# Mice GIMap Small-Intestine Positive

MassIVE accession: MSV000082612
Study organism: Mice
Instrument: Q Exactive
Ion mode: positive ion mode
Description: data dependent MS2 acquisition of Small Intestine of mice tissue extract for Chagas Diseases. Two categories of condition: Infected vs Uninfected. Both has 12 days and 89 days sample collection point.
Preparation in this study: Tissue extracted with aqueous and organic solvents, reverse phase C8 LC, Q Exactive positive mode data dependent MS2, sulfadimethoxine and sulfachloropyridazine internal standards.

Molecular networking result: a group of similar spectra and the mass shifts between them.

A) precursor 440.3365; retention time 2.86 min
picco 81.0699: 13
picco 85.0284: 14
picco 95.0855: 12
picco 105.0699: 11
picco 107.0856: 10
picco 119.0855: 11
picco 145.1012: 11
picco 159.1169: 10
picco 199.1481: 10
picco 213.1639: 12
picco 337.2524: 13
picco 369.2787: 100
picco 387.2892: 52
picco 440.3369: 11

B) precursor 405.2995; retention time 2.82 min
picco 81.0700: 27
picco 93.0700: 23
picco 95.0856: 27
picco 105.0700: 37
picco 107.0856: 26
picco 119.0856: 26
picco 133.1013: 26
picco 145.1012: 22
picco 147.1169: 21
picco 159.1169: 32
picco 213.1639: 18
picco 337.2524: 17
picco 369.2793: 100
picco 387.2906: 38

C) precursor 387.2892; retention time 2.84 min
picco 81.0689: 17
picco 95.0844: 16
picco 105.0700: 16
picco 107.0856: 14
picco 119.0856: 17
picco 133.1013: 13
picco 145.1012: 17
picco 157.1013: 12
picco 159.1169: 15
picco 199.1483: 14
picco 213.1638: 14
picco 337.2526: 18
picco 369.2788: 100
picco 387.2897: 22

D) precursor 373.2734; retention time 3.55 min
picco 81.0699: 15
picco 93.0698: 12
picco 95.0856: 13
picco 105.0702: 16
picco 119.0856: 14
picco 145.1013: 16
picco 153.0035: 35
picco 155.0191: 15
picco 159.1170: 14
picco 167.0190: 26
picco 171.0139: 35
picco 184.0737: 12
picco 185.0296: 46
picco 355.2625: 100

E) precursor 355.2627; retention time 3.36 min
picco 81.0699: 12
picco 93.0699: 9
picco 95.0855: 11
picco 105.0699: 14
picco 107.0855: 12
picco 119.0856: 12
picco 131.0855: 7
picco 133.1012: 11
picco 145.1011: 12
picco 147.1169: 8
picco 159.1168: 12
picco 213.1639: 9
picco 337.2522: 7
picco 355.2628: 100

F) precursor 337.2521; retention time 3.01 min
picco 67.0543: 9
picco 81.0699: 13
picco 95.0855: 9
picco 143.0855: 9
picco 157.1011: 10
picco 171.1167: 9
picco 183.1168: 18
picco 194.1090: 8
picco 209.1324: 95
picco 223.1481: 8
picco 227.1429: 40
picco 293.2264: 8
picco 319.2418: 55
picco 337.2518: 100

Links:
B - C: 18.0103 (+H2O)
A - C: 53.0473 (+H7NO2)
C - E: 32.0265 (+CH4O)
C - F: 50.0371 (+CH6O2)
C - D: 14.0158 (+CH2)

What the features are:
C: C25H42O5, seen as [M+H-2H2O]+; assigned to Cholic Acid, Methyl Ester, COC(=O)CCC(C)C1CCC2C3C(O)CC4CC(O)CCC4(C)C3CC(O)C12C. Class: Steroids and steroid derivatives.
B: Assigned ions: 387.2906 C25H39O3+, 369.2793 C25H37O2+, 105.0700 C8H9+. C25H40O4, [M+H]+: COC(=O)CCC(C)C1CCC2C3CC(=O)C4CC(O)CCC4(C)C3CCC12C or an isomer (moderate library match).
A: Main product ions: 387.2892 C25H39O3+, 369.2787 C25H37O2+, 85.0284 C4H5O2+. Cholic Acid, Methyl Ester, COC(=O)CCC(C)C1CCC2C3C(O)CC4CC(O)CCC4(C)C3CC(O)C12C or a close isomer (C25H42O5, [M+NH4]+). Class: Steroids and steroid derivatives. (p = 0.92)
E: Composition C24H35O2+; not identified further. Class: Steroids and steroid derivatives.
F: Fragment formulas: 319.2418 C24H31+, 227.1429 C16H19O+, 209.1324 C16H17+, 183.1168 C14H15+, 157.1011 C12H13+, 81.0699 C6H9+. Best ion formula, uncertain: C24H33O+. (p = 0.84)
D: Fragment formulas: 355.2625 C24H35O2+, 145.1013 C11H13+, 105.0702 C8H9+. Composition C24H37O3+; not identified further. Class: Steroids and steroid derivatives. Possibly formed in the source. (p = 1.00)
